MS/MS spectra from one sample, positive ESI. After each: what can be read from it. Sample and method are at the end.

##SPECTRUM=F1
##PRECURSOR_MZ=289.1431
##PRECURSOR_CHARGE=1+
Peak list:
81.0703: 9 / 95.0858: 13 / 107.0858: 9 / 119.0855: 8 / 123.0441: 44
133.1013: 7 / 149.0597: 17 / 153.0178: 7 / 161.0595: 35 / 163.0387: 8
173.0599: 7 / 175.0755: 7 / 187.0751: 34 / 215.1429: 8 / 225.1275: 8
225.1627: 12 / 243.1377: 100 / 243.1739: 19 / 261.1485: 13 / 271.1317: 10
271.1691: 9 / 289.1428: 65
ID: Ion C17H21O4+, likely [M+H]+ of C17H20O4; structure open. RT 3.7 min.
Assigned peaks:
  m/z 81.0703 C6H9+
  m/z 95.0858 C7H11+
  m/z 107.0858 C8H11+
  m/z 119.0855 C9H11+
  m/z 123.0441 C7H7O2+
  m/z 133.1013 C10H13+
  m/z 149.0597 C9H9O2+
  m/z 153.0178 C7H5O4+
  m/z 161.0595 C10H9O2+
  m/z 163.0387 C9H7O3+
  m/z 173.0599 C11H9O2+
  m/z 175.0755 C11H11O2+
  m/z 187.0751 C12H11O2+
  m/z 215.1429 C15H19O+ (C2H2O3 lost)
  m/z 225.1275 C16H17O+ (CH2O2 + H2O lost)
  m/z 243.1377 C16H19O2+ (CH2O2 lost)
  m/z 261.1485 C16H21O3+ (CO lost)
  m/z 289.1428 C17H21O4+ precursor

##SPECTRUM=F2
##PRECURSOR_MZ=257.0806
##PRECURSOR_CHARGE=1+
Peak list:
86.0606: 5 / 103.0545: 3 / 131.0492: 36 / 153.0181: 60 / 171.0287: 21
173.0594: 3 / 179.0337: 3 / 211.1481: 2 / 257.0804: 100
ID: Ion formula C15H13O4+; adduct and structure open. RT 3.7 min.
Assigned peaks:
  m/z 103.0545 C8H7+
  m/z 131.0492 C9H7O+
  m/z 153.0181 C7H5O4+
  m/z 173.0594 C11H9O2+ (C4H4O2 lost)
  m/z 179.0337 C9H7O4+ (C6H6 lost)
  m/z 257.0804 C15H13O4+ precursor

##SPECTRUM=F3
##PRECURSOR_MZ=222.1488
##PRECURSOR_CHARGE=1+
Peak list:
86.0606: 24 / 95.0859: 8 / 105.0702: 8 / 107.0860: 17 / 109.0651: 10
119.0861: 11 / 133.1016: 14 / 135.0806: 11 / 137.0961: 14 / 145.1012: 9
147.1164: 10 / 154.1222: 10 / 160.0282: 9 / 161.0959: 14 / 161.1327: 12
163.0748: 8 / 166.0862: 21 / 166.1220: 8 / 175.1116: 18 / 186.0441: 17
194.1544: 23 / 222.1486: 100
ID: Ion formula C13H20NO2+; adduct and structure open. RT 3.6 min.
Assigned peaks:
  m/z 86.0606 C4H8NO+
  m/z 95.0859 C7H11+
  m/z 105.0702 C8H9+
  m/z 107.0860 C8H11+
  m/z 109.0651 C7H9O+
  m/z 119.0861 C9H11+
  m/z 133.1016 C10H13+ (C3H7NO2 lost)
  m/z 135.0806 C9H11O+ (C4H9NO lost)
  m/z 137.0961 C9H13O+ (C4H7NO lost)
  m/z 145.1012 C11H13+ (C2H7NO2 lost)
  m/z 147.1164 C11H15+ (C2H5NO2 lost)
  m/z 154.1222 C9H16NO+ (C4H4O lost)
  m/z 161.0959 C11H13O+ (C2H7NO lost)
  m/z 161.1327 C12H17+ (CH3NO2 lost)
  m/z 163.0748 C10H11O2+ (C3H9N lost)
  m/z 166.0862 C9H12NO2+ (C4H8 lost)
  m/z 166.1220 C10H16NO+ (C3H4O lost)
  m/z 175.1116 C12H15O+ (CH5NO lost)
  m/z 194.1544 C12H20NO+ (CO lost)
  m/z 222.1486 C13H20NO2+ precursor

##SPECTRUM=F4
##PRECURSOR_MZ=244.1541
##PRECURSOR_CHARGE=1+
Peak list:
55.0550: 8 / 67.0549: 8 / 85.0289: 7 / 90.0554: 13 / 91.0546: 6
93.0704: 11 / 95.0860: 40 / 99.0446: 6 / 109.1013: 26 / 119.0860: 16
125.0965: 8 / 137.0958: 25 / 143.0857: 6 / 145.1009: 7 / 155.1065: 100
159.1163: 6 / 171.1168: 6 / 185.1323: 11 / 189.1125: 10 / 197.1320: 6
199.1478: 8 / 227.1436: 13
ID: Ion formula C12H22NO4+; adduct and structure open. RT 3.7 min.
Assigned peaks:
  m/z 55.0550 C4H7+
  m/z 67.0549 C5H7+
  m/z 85.0289 C4H5O2+
  m/z 90.0554 C3H8NO2+
  m/z 91.0546 C7H7+
  m/z 93.0704 C7H9+
  m/z 95.0860 C7H11+
  m/z 99.0446 C5H7O2+
  m/z 109.1013 C8H13+
  m/z 119.0860 C9H11+
  m/z 125.0965 C8H13O+
  m/z 137.0958 C9H13O+
  m/z 143.0857 C11H11+
  m/z 145.1009 C11H13+ (CH9NO4 lost)
  m/z 155.1065 C9H15O2+ (C3H7NO2 lost)
  m/z 189.1125 C9H17O4+ (C3H5N lost)

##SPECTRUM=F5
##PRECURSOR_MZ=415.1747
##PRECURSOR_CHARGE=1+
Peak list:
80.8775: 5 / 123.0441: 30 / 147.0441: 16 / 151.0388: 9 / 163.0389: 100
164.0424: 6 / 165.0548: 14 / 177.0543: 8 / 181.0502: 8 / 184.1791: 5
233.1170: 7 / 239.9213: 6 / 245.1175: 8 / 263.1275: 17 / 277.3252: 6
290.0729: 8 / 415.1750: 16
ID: Ion formula probably C23H27O7+. This ion alone may not settle the call. RT 3.6 min.
Assigned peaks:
  m/z 123.0441 C7H7O2+
  m/z 147.0441 C9H7O2+
  m/z 151.0388 C8H7O3+
  m/z 163.0389 C9H7O3+
  m/z 165.0548 C9H9O3+
  m/z 177.0543 C10H9O3+
  m/z 181.0502 C9H9O4+
  m/z 233.1170 C14H17O3+
  m/z 245.1175 C15H17O3+
  m/z 263.1275 C15H19O4+
  m/z 415.1750 C23H27O7+ precursor

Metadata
Instrument: Q Exactive
Study design: Male Sprague Dawley rats were fed a control diet or a prebiotic diet (galactooligosaccharides and polydextrose) and fecal and plasma metabolomes were profiled by untargeted LC-MS/MS. Some animals were also subjected to sleep deprivation or social defeat stress. Samples were taken over several time points, alongside environmental samples, blanks and standards.
Method: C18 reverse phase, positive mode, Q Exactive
Run type: blank
Title: ONR Primary - Stool and Plasma
